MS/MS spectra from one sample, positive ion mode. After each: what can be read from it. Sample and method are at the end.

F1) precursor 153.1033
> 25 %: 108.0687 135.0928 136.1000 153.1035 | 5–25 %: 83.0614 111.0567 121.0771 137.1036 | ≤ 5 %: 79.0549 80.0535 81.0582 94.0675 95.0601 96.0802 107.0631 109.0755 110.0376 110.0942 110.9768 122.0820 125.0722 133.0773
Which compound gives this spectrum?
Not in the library, but it fragments like Diethylmethyl pyrazine (CCc1ncc(C)nc1CC) offset by +1.9793 = +O -CH2. That gives C8H12N2O ([M+H]+). The formula is firmer than the structure. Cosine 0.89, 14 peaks. RT = 38 s.
Peak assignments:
m/z 83.0614 C4H7N2+ loss of C4H6O
m/z 95.0601 C5H7N2+ loss of C3H6O
m/z 111.0567 C5H7N2O+ loss of C3H6
m/z 121.0771 C7H9N2+ loss of CH4O
m/z 125.0722 C6H9N2O+ loss of C2H4
m/z 135.0928 C8H11N2+ loss of H2O
m/z 153.1035 C8H13N2O+ precursor

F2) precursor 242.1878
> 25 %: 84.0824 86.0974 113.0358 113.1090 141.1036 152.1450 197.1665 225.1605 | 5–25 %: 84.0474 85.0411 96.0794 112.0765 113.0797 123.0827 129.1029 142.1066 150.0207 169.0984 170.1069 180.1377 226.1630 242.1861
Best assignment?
Ion C12H24N3O2+, likely [M+H]+ of C12H23N3O2; structure open. Estimated probability 0.82. RT = 42 s.
Ranked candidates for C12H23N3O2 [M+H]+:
3-(4-aminobutyl)-6-(2-methylpropyl)piperazine-2,5-dione, CC(C)CC1NC(=O)C(CCCCN)NC1=O, p=25%
3-(4-aminobutyl)-6-[(2S)-butan-2-yl]piperazine-2,5-dione, CCC(C)C1NC(=O)C(CCCCN)NC1=O (in silico), p=6%
not listed, p=69%
Peak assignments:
m/z 84.0824 C5H10N+ loss of C7H14N2O2
m/z 85.0411 C3H5N2O+ loss of C9H19NO
m/z 86.0974 C5H12N+ loss of C7H12N2O2
m/z 112.0765 C6H10NO+ loss of C6H14N2O
m/z 113.0358 C4H5N2O2+ loss of C8H19N
m/z 113.1090 C6H13N2+ loss of C6H11NO2
m/z 123.0827 C8H11O+ loss of C4H13N3O
m/z 129.1029 C6H13N2O+ loss of C6H11NO
m/z 141.1036 C7H13N2O+ loss of C5H11NO
m/z 152.1450 C10H18N+ loss of C2H6N2O2
m/z 169.0984 C8H13N2O2+ loss of C4H11N
m/z 197.1665 C11H21N2O+ loss of CH3NO
m/z 225.1605 C12H21N2O2+ loss of NH3
m/z 242.1861 C12H24N3O2+ precursor

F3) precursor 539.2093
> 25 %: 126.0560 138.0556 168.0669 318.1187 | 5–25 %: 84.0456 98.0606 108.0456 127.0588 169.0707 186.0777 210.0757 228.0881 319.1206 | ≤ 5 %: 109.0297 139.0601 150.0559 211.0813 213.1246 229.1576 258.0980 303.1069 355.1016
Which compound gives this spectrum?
Ion C21H35N2O14+, likely [M+H]+ of C21H34N2O14; structure open. Class: Organooxygen compounds. Estimated probability 0.98. RT = 43 s.
Ranked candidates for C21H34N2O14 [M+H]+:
(DAG)(NAM)-None, CC(=O)NC1C(OC2C(CO)OC(O)C(NC(C)=O)C2OC(C)C(=O)O)OC(COC(C)=O)C(O)C1O, p=12%
CC(=O)NC1C(O)OC(CO)C(OC2OC(COC(C)=O)C(O)C(OC(C)C(=O)O)C2NC(C)=O)C1O (in silico), p=8%
(NAG)(DAM)-None, CC(=O)NC1C(OC2C(COC(C)=O)OC(O)C(NC(C)=O)C2OC(C)C(=O)O)OC(CO)C(O)C1O, p=5%
not listed, p=75%
Peak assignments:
m/z 84.0456 C4H6NO+
m/z 98.0606 C5H8NO+
m/z 108.0456 C6H6NO+
m/z 126.0560 C6H8NO2+
m/z 138.0556 C7H8NO2+
m/z 168.0669 C8H10NO3+
m/z 186.0777 C8H12NO4+
m/z 228.0881 C10H14NO5+

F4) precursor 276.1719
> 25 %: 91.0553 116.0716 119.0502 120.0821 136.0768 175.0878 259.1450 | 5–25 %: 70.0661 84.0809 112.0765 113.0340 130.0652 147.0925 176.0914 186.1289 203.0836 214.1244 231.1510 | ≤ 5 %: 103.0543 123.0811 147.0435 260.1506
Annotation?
Composition C15H22N3O2+; not identified further. Class: Carboxylic acids and derivatives. Estimated probability 0.99. RT = 46 s.
Ranked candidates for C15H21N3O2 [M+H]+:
3-(4-aminobutyl)-6-benzylpiperazine-2,5-dione, NCCCCC1NC(=O)C(Cc2ccccc2)NC1=O, p=22%
CC(C)C1(C)N=C(C(N)Cc2ccc(O)cc2)NC1=O, p=6%
not listed, p=72%
Peak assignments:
m/z 70.0661 C4H8N+
m/z 84.0809 C5H10N+ loss of C10H12N2O2
m/z 91.0553 C7H7+ loss of C8H15N3O2
m/z 103.0543 C8H7+ loss of C7H15N3O2
m/z 112.0765 C6H10NO+ loss of C9H12N2O
m/z 116.0716 C5H10NO2+ loss of C10H12N2
m/z 119.0502 C8H7O+ loss of C7H15N3O
m/z 120.0821 C8H10N+ loss of C7H12N2O2
m/z 123.0811 C8H11O+ loss of C7H11N3O
m/z 130.0652 C9H8N+ loss of C6H14N2O2
m/z 136.0768 C8H10NO+ loss of C7H12N2O
m/z 147.0925 C9H11N2+ loss of C6H11NO2
m/z 175.0878 C10H11N2O+ loss of C5H11NO
m/z 186.1289 C13H16N+ loss of C2H6N2O2
m/z 203.0836 C11H11N2O2+ loss of C4H11N
m/z 214.1244 C14H16NO+ loss of CH6N2O
m/z 231.1510 C14H19N2O+ loss of CH3NO
m/z 259.1450 C15H19N2O2+ loss of NH3

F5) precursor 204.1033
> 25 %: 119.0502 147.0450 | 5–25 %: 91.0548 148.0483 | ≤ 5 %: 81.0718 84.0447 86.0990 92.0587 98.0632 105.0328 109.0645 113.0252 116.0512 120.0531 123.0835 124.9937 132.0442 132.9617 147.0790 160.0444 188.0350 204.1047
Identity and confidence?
Composition C12H14NO2+; not identified further. Estimated probability 0.99. RT = 46 s.
Peak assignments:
m/z 91.0548 C7H7+ loss of C5H7NO2
m/z 119.0502 C8H7O+ loss of C4H7NO
m/z 147.0450 C9H7O2+ loss of C3H7N
m/z 204.1047 C12H14NO2+ precursor

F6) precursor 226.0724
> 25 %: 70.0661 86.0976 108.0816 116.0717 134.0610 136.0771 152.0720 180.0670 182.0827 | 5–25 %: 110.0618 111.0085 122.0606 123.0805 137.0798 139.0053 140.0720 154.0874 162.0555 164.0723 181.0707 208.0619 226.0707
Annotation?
Ion C10H12NO5+, likely [M+H]+ of C10H11NO5; structure open. Class: Carboxylic acids and derivatives. Estimated probability 0.87. RT = 50 s.
Peak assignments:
m/z 70.0661 C4H8N+ loss of C6H4O5
m/z 108.0816 C7H10N+ loss of C3H2O5
m/z 110.0618 C6H8NO+ loss of C4H4O4
m/z 111.0085 C5H3O3+ loss of C5H9NO2
m/z 122.0606 C7H8NO+ loss of C3H4O4
m/z 123.0805 C8H11O+ loss of C2HNO4
m/z 134.0610 C8H8NO+ loss of C2H4O4
m/z 136.0771 C8H10NO+ loss of C2H2O4
m/z 140.0720 C7H10NO2+ loss of C3H2O3
m/z 152.0720 C8H10NO2+ loss of C2H2O3
m/z 154.0874 C8H12NO2+ loss of C2O3
m/z 162.0555 C9H8NO2+ loss of CH2O2 + H2O
m/z 164.0723 C9H10NO2+ loss of CH2O3
m/z 180.0670 C9H10NO3+ loss of CH2O2
m/z 182.0827 C9H12NO3+ loss of CO2
m/z 208.0619 C10H10NO4+ loss of H2O
m/z 226.0707 C10H12NO5+ precursor

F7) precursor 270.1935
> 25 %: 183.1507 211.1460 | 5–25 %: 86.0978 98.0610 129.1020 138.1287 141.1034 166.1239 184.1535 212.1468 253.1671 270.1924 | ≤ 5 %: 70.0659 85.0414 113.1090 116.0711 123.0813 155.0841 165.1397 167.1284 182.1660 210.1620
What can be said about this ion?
Ion C12H24N5O2+, likely [M+H]+ of C12H23N5O2; structure open. Estimated probability 0.97. RT = 53 s.
Ranked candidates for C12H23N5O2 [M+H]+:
cyclo(L-Leu-Arg), CC(C)CC1NC(=O)C(CCCNC(=N)N)NC1=O, p=44%
CCC(C)C1NC(=O)C(CCCNC(=N)N)NC1=O (in silico), p=7%
not listed, p=49%
Peak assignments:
m/z 86.0978 C5H12N+ loss of C7H12N4O2
m/z 98.0610 C5H8NO+ loss of C7H16N4O
m/z 116.0711 C5H10NO2+ loss of C7H14N4
m/z 138.1287 C9H16N+ loss of C3H8N4O2
m/z 141.1034 C7H13N2O+ loss of C5H11N3O
m/z 166.1239 C10H16NO+ loss of C2H8N4O
m/z 183.1507 C10H19N2O+ loss of C2H5N3O
m/z 211.1460 C11H19N2O2+ loss of CH5N3
m/z 253.1671 C12H21N4O2+ loss of NH3
m/z 270.1924 C12H24N5O2+ precursor

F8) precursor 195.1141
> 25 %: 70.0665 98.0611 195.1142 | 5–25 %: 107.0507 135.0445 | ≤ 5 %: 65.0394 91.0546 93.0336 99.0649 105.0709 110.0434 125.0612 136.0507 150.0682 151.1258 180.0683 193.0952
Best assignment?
Composition C10H15N2O2+; not identified further. Estimated probability 1.00. RT = 55 s.
Peak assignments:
m/z 70.0665 C4H8N+ loss of C6H7NO2
m/z 93.0336 C6H5O+ loss of C4H10N2O
m/z 98.0611 C5H8NO+ loss of C5H7NO
m/z 107.0507 C7H7O+ loss of C3H8N2O
m/z 135.0445 C8H7O2+ loss of C2H8N2
m/z 195.1142 C10H15N2O2+ precursor

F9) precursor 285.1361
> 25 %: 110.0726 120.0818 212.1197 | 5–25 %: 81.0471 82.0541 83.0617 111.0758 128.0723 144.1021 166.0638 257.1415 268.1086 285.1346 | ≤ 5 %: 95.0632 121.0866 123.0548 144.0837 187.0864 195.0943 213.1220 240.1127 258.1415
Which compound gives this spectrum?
Composition C15H17N4O2+; not identified further. Class: Carboxylic acids and derivatives. Estimated probability 1.00. RT = 59 s.
Ranked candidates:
CYCLO(-HIS-PHE), O=C1NC(Cc2cnc[nH]2)C(=O)NC1Cc1ccccc1 as [M+H]+, p=49%
Phe-his, NC(Cc1ccccc1)C(=O)NC(Cc1cnc[nH]1)C(=O)O as [M+H-H2O]+, p=14%
not listed, p=37%
Peak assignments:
m/z 83.0617 C4H7N2+
m/z 110.0726 C5H8N3+ loss of C10H9NO2
m/z 120.0818 C8H10N+ loss of C7H7N3O2
m/z 128.0723 C6H10NO2+ loss of C9H7N3
m/z 166.0638 C7H8N3O2+ loss of C8H9N
m/z 212.1197 C13H14N3+ loss of C2H3NO2
m/z 257.1415 C14H17N4O+ loss of CO
m/z 268.1086 C15H14N3O2+ loss of NH3
m/z 285.1346 C15H17N4O2+ precursor

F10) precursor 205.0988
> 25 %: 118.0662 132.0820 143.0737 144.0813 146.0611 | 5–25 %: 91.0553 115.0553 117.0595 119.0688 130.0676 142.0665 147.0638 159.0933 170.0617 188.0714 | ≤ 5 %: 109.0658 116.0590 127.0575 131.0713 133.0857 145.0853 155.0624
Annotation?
C11H12N2O2, seen as [M+H]+. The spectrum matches Tryptophan, C(=O)(O)C(N)Cc1c[nH]c2ccccc12 (MSI level 2). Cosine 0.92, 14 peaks. RT = 60 s.
Peak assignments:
m/z 91.0553 C7H7+ loss of C4H6N2O2
m/z 115.0553 C9H7+ loss of C2H6N2O2
m/z 118.0662 C8H8N+ (piece *c1c[nH]c2ccccc12)
m/z 130.0676 C9H8N+ indolylmethyl (quinolinium)
m/z 132.0820 C9H10N+ (piece *Cc1c[nH]c2ccccc12)
m/z 142.0665 C10H8N+ loss of CH5NO2
m/z 144.0813 C10H10N+ loss of CH3NO2
m/z 146.0611 C9H8NO+ loss of C2H5NO
m/z 159.0933 C10H11N2+ tryptophan immonium
m/z 170.0617 C11H8NO+ loss of H2O + NH3
m/z 188.0714 C11H10NO2+ loss of NH3

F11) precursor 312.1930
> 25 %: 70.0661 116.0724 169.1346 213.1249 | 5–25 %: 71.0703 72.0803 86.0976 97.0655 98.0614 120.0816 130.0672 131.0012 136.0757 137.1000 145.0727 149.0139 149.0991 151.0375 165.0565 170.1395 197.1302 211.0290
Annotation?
[M+H]+ of C15H25N3O4. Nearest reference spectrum Val-pro-pro, CC(C)C(N)C(=O)N1CCCC1C(=O)N1CCCC1C(=O)O; the fit is partial, so an isomer is as likely. Compound class: Organic Polymers > Polypeptides. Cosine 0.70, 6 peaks. RT = 61 s.
Peak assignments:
m/z 70.0661 C4H8N+
m/z 72.0803 C4H10N+
m/z 116.0724 C5H10NO2+ loss of C10H16N2O2
m/z 169.1346 C9H17N2O+ loss of C6H9NO3
m/z 197.1302 C10H17N2O2+ loss of C5H9NO2
m/z 213.1249 C10H17N2O3+ loss of C5H9NO

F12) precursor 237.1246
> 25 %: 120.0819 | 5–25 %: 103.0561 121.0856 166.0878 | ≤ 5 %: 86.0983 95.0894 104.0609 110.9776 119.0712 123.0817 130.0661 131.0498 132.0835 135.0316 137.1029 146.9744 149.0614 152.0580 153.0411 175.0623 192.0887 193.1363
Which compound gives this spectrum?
Ion C12H17N2O3+, likely [M+H]+ of C12H16N2O3; structure open. Class: Carboxylic acids and derivatives. Estimated probability 0.96. RT = 62 s.
Ranked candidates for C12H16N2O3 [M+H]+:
2-(ethylcarbamoylamino)-3-phenylpropanoic acid, CCNC(=O)NC(Cc1ccccc1)C(=O)O, p=14%
Ala-phe, CC(N)C(=O)NC(Cc1ccccc1)C(=O)O, p=11%
beta-Ala-Phe, NCCC(=O)NC(Cc1ccccc1)C(=O)O, p=5%
not listed, p=70%
Peak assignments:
m/z 103.0561 C8H7+ loss of C4H10N2O3
m/z 120.0819 C8H10N+ loss of C4H7NO3
m/z 166.0878 C9H12NO2+ loss of C3H5NO

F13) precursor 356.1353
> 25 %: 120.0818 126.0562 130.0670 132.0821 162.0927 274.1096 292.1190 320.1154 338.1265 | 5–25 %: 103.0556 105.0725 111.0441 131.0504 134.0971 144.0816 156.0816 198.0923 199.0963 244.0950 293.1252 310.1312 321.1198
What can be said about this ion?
Ion C16H22NO8+, likely [M+H]+ of C16H21NO8; structure open. Class: Carboxylic acids and derivatives. Estimated probability 0.95. RT = 66 s.
Ranked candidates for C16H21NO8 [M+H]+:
COC1C(C(=O)NC(Cc2ccccc2)C(=O)O)OC(O)C(O)C1O (in silico), p=10%
COC1C(O)OC(C(=O)NC(Cc2ccccc2)C(=O)O)C(O)C1O (in silico), p=3%
not listed, p=87%
Peak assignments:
m/z 103.0556 C8H7+
m/z 111.0441 C6H7O2+
m/z 120.0818 C8H10N+
m/z 126.0562 C6H8NO2+
m/z 130.0670 C9H8N+
m/z 131.0504 C9H7O+
m/z 132.0821 C9H10N+
m/z 134.0971 C9H12N+
m/z 144.0816 C10H10N+
m/z 156.0816 C11H10N+
m/z 162.0927 C10H12NO+ loss of C6H10O7
m/z 198.0923 C13H12NO+ loss of C3H10O7
m/z 274.1096 C15H16NO4+ loss of CH6O4
m/z 292.1190 C15H18NO5+ loss of CH2O2 + H2O
m/z 310.1312 C15H20NO6+ loss of CH2O2
m/z 320.1154 C16H18NO6+ loss of 2 H2O
m/z 338.1265 C16H20NO7+ loss of H2O

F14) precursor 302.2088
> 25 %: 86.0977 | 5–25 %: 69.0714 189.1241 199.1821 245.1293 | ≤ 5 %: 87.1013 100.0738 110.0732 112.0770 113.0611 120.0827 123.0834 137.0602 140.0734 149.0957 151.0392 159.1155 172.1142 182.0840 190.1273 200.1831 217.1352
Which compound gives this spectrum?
Ion C14H28N3O4+, likely [M+H]+ of C14H27N3O4; structure open. Estimated probability 0.91. RT = 68 s.
Peak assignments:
m/z 69.0714 C5H9+
m/z 86.0977 C5H12N+
m/z 189.1241 C8H17N2O3+ loss of C6H11NO
m/z 199.1821 C11H23N2O+ loss of C3H5NO3

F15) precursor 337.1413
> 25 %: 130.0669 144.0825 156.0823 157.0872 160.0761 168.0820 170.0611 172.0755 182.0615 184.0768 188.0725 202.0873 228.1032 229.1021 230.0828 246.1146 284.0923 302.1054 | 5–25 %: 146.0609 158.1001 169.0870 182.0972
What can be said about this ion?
Formula C16H20N2O6 ([M+H]+), rings plus double bonds: 8. No structure assigned. RT = 69 s.
Peak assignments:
m/z 130.0669 C9H8N+
m/z 144.0825 C10H10N+ loss of C6H11NO6
m/z 146.0609 C9H8NO+ loss of C7H13NO5
m/z 156.0823 C11H10N+ loss of C5H11NO6
m/z 160.0761 C10H10NO+ loss of C6H11NO5
m/z 168.0820 C12H10N+ loss of C4H11NO6
m/z 170.0611 C11H8NO+ loss of C5H13NO5
m/z 182.0615 C12H8NO+ loss of C4H13NO5
m/z 182.0972 C13H12N+ loss of C3H9NO6
m/z 184.0768 C12H10NO+ loss of C4H11NO5
m/z 188.0725 C11H10NO2+ loss of C5H11NO4
m/z 202.0873 C12H12NO2+ loss of C4H9NO4
m/z 228.1032 C14H14NO2+ loss of C2H7NO4
m/z 230.0828 C13H12NO3+ loss of C3H9NO3
m/z 246.1146 C14H16NO3+ loss of C2H5NO3
m/z 284.0923 C16H14NO4+ loss of 2 H2O + NH3
m/z 302.1054 C16H16NO5+ loss of H2O + NH3

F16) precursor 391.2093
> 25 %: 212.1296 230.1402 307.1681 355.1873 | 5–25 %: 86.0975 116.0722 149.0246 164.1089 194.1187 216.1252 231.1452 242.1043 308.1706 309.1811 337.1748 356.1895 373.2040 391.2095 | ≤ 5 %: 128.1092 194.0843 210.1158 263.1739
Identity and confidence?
Ion C17H31N2O8+, likely [M+H]+ of C17H30N2O8; structure open. Class: Carboxylic acids and derivatives. Estimated probability 0.92. RT = 75 s.
Ranked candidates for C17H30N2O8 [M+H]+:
CC(C)CC(NCC(=O)C(O)C(O)C(O)CO)C(=O)N1CCCC1C(=O)O (in silico), p=17%
CCC(C)C(NCC(=O)C(O)C(O)C(O)CO)C(=O)N1CCCC1C(=O)O (in silico), p=3%
not listed, p=80%
Peak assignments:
m/z 86.0975 C5H12N+
m/z 116.0722 C5H10NO2+
m/z 128.1092 C7H14NO+
m/z 149.0246 C8H5O3+
m/z 164.1089 C10H14NO+
m/z 194.0843 C10H12NO3+ loss of C7H19NO5
m/z 194.1187 C11H16NO2+ loss of C6H15NO6
m/z 210.1158 C11H16NO3+ loss of C6H15NO5
m/z 212.1296 C11H18NO3+ loss of C6H13NO5
m/z 216.1252 C10H18NO4+ loss of C7H13NO4
m/z 230.1402 C11H20NO4+ loss of C6H11NO4
m/z 242.1043 C11H16NO5+ loss of C6H15NO3
m/z 307.1681 C16H23N2O4+ loss of CH8O4
m/z 355.1873 C17H27N2O6+ loss of 2 H2O
m/z 391.2095 C17H31N2O8+ precursor

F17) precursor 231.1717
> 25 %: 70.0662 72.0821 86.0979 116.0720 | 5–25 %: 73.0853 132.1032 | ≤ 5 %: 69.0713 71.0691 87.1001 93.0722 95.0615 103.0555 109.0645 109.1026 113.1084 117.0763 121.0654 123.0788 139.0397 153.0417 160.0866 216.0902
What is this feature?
Ion C11H23N2O3+, likely [M+H]+ of C11H22N2O3; structure open. Class: Carboxylic acids and derivatives. Estimated probability 0.99. RT = 76 s.
Peak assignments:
m/z 70.0662 C4H8N+ loss of C7H15NO3
m/z 72.0821 C4H10N+ loss of C7H13NO3
m/z 86.0979 C5H12N+ loss of C6H11NO3
m/z 116.0720 C5H10NO2+ loss of C6H13NO
m/z 132.1032 C6H14NO2+ loss of C5H9NO

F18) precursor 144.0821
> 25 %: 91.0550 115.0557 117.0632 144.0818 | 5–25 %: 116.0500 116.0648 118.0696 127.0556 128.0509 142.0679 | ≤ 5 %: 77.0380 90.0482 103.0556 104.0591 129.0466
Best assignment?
Composition C10H10N+; not identified further. Estimated probability 0.92. RT = 78 s.
Peak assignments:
m/z 77.0380 C6H5+ loss of C4H5N
m/z 91.0550 C7H7+ loss of C3H3N
m/z 103.0556 C8H7+ loss of C2H3N
m/z 115.0557 C9H7+ loss of CH3N
m/z 116.0500 C8H6N+ loss of C2H4
m/z 127.0556 C10H7+ loss of NH3
m/z 128.0509 C9H6N+ loss of CH4
m/z 144.0818 C10H10N+ precursor

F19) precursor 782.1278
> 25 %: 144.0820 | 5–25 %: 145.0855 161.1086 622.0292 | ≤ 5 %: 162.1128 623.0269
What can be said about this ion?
No confident match or formula. RT = 81 s

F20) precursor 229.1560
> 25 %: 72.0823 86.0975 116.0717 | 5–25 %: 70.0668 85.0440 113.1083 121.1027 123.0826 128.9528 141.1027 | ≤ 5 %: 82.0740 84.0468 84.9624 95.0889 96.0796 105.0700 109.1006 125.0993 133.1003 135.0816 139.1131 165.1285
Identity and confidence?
Ion C11H21N2O3+, likely [M+H]+ of C11H20N2O3; structure open. Class: Carboxylic acids and derivatives. Estimated probability 0.92. RT = 84 s.
Peak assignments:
m/z 70.0668 C4H8N+ loss of C7H13NO3
m/z 72.0823 C4H10N+ loss of C7H11NO3
m/z 86.0975 C5H12N+ loss of C6H9NO3
m/z 105.0700 C8H9+ loss of C3H12N2O3
m/z 113.1083 C6H13N2+ loss of C5H8O3
m/z 116.0717 C5H10NO2+ loss of C6H11NO
m/z 121.1027 C9H13+ loss of C2H8N2O3
m/z 123.0826 C8H11O+ loss of C3H10N2O2
m/z 135.0816 C9H11O+ loss of C2H10N2O2
m/z 141.1027 C7H13N2O+ loss of C4H8O2

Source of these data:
Organism: Zea mays
Instrument: maXis
Preparation in this study: Foodomics extraction protocol for silage samples; LC-MS on a maXis QTOF instrument.
This injection: material: corn silage; treatment: after ensiling
Title: Corn silage samples 2017-2018
